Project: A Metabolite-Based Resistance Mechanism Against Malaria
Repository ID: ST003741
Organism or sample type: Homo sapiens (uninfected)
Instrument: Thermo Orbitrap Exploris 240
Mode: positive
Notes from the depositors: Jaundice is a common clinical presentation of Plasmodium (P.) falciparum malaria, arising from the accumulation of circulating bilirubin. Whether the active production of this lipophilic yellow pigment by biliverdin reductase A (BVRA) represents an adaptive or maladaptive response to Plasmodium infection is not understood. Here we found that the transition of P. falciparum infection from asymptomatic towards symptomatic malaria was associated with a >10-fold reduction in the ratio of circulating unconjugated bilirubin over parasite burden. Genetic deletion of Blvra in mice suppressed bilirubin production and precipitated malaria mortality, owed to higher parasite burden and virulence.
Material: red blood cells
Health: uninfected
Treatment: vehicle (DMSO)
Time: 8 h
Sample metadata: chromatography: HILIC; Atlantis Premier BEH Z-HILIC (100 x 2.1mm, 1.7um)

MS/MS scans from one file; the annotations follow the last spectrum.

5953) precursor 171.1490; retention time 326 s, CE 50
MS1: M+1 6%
<46.0651, 100.0> C2H8N+ loss of C7H11NO, <55.0543, 33.2> C4H7+ loss of C5H12N2O, <72.0445, 82.0> C3H6NO+ loss of C6H13N
<83.0855, 30.6> C6H11+ from *C1CCCCC1, <89.0712, 65.8> C3H9N2O+ loss of C6H10, <91.0998, 19.7>
<92.0283, 18.5>, <171.1499, 37.0> C9H19N2O+ (precursor)
5955) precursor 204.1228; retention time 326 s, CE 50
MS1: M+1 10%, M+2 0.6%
<60.0808, 16.8> C3H10N+ loss of C6H8O4, <61.0841, 6.2>, <85.0284, 100.0> C4H5O2+ loss of C5H13NO2
<86.0317, 71.0>, <145.0501, 3.5>, <146.0531, 6.8>
5959) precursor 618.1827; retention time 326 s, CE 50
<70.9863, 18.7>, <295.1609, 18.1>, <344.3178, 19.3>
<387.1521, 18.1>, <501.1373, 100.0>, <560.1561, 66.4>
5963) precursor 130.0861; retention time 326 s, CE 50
<41.0386, 9.8> C3H5+ loss of C3H7NO2, <49.9653, 4.6>, <57.0698, 46.9> C4H9+ loss of C2H3NO2
<65.0051, 4.7>, <74.0963, 22.6> C4H12N+ loss of C2O2, <84.0808, 100.0> C5H10N+ loss of CH2O2
<130.0864, 36.3> C6H12NO2+ (precursor)
5968) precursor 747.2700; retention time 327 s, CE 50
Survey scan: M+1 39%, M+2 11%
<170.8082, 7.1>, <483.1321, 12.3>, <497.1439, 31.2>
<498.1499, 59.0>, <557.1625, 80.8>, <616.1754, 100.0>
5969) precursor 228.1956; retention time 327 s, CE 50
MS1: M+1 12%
<67.0545, 49.3> C5H7+ loss of C8H19NO2, <81.0698, 74.7> C6H9+ loss of C7H17NO2, <93.9439, 30.8>
<95.0857, 100.0> C7H11+ loss of C6H15NO2, <109.1017, 40.3> C8H13+ loss of C5H13NO2
5983) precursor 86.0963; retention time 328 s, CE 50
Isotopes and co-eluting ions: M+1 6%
<41.0385, 10.1> C3H5+ loss of C2H7N, <42.0338, 2.1>, <44.0494, 54.9> C2H6N+ loss of C3H6
<57.0573, 7.6>, <58.0651, 2.6> C3H8N+ loss of C2H4, <69.0698, 52.5> C5H9+ loss of NH3
<86.0963, 100.0> C5H12N+ (precursor)
5984) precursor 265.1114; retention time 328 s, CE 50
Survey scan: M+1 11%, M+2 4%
<81.0446, 17.9> C4H5N2+ loss of C8H12N2OS, <122.0712, 100.0> C6H8N3+ from *Cc1cnc(C)[nH]c1=N, <144.0478, 27.9> C6H10NOS+ loss of C6H7N3
5985) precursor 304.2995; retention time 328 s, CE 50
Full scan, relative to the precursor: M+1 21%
<58.0651, 35.5> C3H8N+, <91.0541, 100.0> C7H7+, <212.2371, 20.9> C14H30N+ loss of C7H8
<304.2998, 56.3> C21H38N+ (precursor)
5986) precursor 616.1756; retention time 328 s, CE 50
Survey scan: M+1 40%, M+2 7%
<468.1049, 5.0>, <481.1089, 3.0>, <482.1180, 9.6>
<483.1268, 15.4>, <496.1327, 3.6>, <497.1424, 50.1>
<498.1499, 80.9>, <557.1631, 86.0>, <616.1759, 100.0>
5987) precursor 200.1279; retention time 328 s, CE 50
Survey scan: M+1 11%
<67.0542, 5.2> C5H7+ loss of C5H11NO3, <70.0649, 3.8> C4H8N+ loss of C6H10O3, <71.0493, 3.2> C4H7O+ loss of C6H11NO2
<75.0173, 2.2>, <88.0755, 7.4> C4H10NO+ loss of C6H8O2, <95.0491, 9.7> C6H7O+ loss of C4H11NO2
<128.1070, 4.8> C7H14NO+ loss of C3H4O2, <138.1281, 2.5> C9H16N+ loss of CH2O3, <182.1178, 8.1> C10H16NO2+ loss of H2O
<200.1280, 100.0> C10H18NO3+ (precursor)
5988) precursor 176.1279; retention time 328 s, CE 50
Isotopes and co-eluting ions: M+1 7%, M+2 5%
<60.0810, 55.8> C3H10N+ loss of C5H8O3, <85.0283, 97.6> C4H5O2+ loss of C4H13NO, <117.0548, 32.8> C5H9O3+ loss of C3H9N
<176.1285, 100.0> C8H18NO3+ (precursor)
6002) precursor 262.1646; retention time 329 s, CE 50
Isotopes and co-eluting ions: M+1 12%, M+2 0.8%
<59.0490, 14.3> C3H7O+, <60.0807, 9.2> C3H10N+, <85.0283, 100.0> C4H5O2+ loss of C8H19NO3
<144.1023, 3.9>, <145.0495, 9.9> C6H9O4+ loss of C6H15NO, <262.1647, 17.8> C12H24NO5+ (precursor)
6018) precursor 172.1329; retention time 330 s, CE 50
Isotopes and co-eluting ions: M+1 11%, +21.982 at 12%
<44.0538, 2.0>, <58.0651, 11.4> C3H8N+ loss of C6H10O2, <67.0541, 6.3> C5H7+ loss of C4H11NO2
<98.0966, 1.9> C6H12N+ loss of C3H6O2, <109.1010, 5.0> C8H13+ loss of CH5NO2, <114.0919, 2.3> C6H12NO+ loss of C3H6O
<126.1009, 7.7>, <172.1331, 100.0> C9H18NO2+ (precursor)
6024) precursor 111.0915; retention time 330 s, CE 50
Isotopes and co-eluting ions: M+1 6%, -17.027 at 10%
<68.9642, 3.0>, <70.0651, 19.1> C4H8N+ loss of C2H3N, <80.1104, 2.9>
<111.0916, 100.0> C6H11N2+ (precursor)
6036) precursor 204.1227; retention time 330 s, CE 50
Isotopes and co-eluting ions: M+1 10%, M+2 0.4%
<60.0807, 14.2> C3H10N+ loss of C6H8O4, <85.0283, 100.0> C4H5O2+ loss of C5H13NO2, <145.0494, 7.1> C6H9O4+ loss of C3H9N
<204.1228, 16.5> C9H18NO4+ (precursor)
6037) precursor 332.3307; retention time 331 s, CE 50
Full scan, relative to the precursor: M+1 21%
<58.0651, 37.2> C3H8N+, <91.0542, 100.0> C7H7+, <240.2683, 23.8> C16H34N+ loss of C7H8
<332.3310, 66.5> C23H42N+ (precursor)
6040) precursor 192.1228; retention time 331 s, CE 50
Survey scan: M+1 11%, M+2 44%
<45.0335, 37.8> C2H5O+ loss of C6H13NO3, <60.0809, 47.7> C3H10N+ loss of C5H8O4, <98.0488, 10.6>
<146.1179, 17.7> C7H16NO2+ loss of CH2O2, <162.1094, 10.6>, <192.1230, 100.0> C8H18NO4+ (precursor)

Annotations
5953 (171.1490): C9H18N2O, seen as [M+H]+; assigned to 3-Cyclohexyl-1,1-dimethylurea, CN(C)C(=O)NC1CCCCC1. Class: Organic carbonic acids and derivatives. (p = 0.92).
Candidates for C9H18N2O [M+H]+, with the chance of each: 3-Cyclohexyl-1,1-dimethylurea, CN(C)C(=O)NC1CCCCC1, p=0.92 | something else, p=0.08
5955 (204.1228): The ion is C9H18NO4+. Class: Fatty Acyls.
Candidates for C9H18NO4 [M+H]+, with the chance of each: Acetylcarnitine, CC(=O)OC(CC(=O)O)C[N+](C)(C)C, p=0.30 | something else, p=0.70
5959 (618.1827): No annotation.
5963 (130.0861): C6H12NO2+; most likely C6H11NO2 as [M+H]+. No structure assigned. Class: Carboxylic acids and derivatives.
5968 (747.2700): Unknown.
5969 (228.1956): The ion is C13H26NO2+. (p = 1.00)
5983 (86.0963): The ion is C5H12N+. May be an in-source fragment. (p = 1.00)
5984 (265.1114): Putatively Thiamine (C12H17N4OS, [M]+): Cc1ncc(C[n+]2csc(CCO)c2C)c(=N)[nH]1. Compound class: Organoheterocyclic compounds / Diazines.
5985 (304.2995): Benzododecinium, CCCCCCCCCCCC[N+](C)(C)Cc1ccccc1 or a close isomer (C21H38N, [M]+). Class: Benzene and substituted derivatives.
Candidates for C21H38N [M]+, with the chance of each: Benzododecinium, CCCCCCCCCCCC[N+](C)(C)Cc1ccccc1, p=0.97 | something else, p=0.03
5986 (616.1756): Not annotated.
5987 (200.1279): The ion is C10H18NO3+. (p = 1.00)
5988 (176.1279): The ion is C8H18NO3+.
Candidates for C8H18NO3 [M]+, with the chance of each: (3-carboxy-2-methoxypropyl)-trimethylazanium, COC(CC(=O)O)C[N+](C)(C)C, p=0.11 | [(2R)-2-hydroxy-4-methoxy-4-oxobutyl]-trimethylazanium, COC(=O)CC(O)C[N+](C)(C)C, p=0.04 | something else, p=0.85
6002 (262.1646): Level 3: CAR 5:0;O | C12H23NO5 | [M+H]+. The places of the oxygens and of any double bond are not determined.
6018 (172.1329): The ion is C9H18NO2+.
6024 (111.0915): The ion is C6H11N2+. (p = 0.99)
6036 (204.1227): The ion is C9H18NO4+. Class: Carboxylic acids and derivatives.
6037 (332.3307): Benzyl-dimethyl-tetradecylammonium, CCCCCCCCCCCCCC[N+](C)(C)Cc1ccccc1 or a close isomer (C23H42N, [M]+). Class: Benzene and substituted derivatives.
Candidates for C23H42N [M]+, with the chance of each: Benzyl-dimethyl-tetradecylammonium, CCCCCCCCCCCCCC[N+](C)(C)Cc1ccccc1, p=0.97 | something else, p=0.03
6040 (192.1228): The ion is C8H18NO4+.
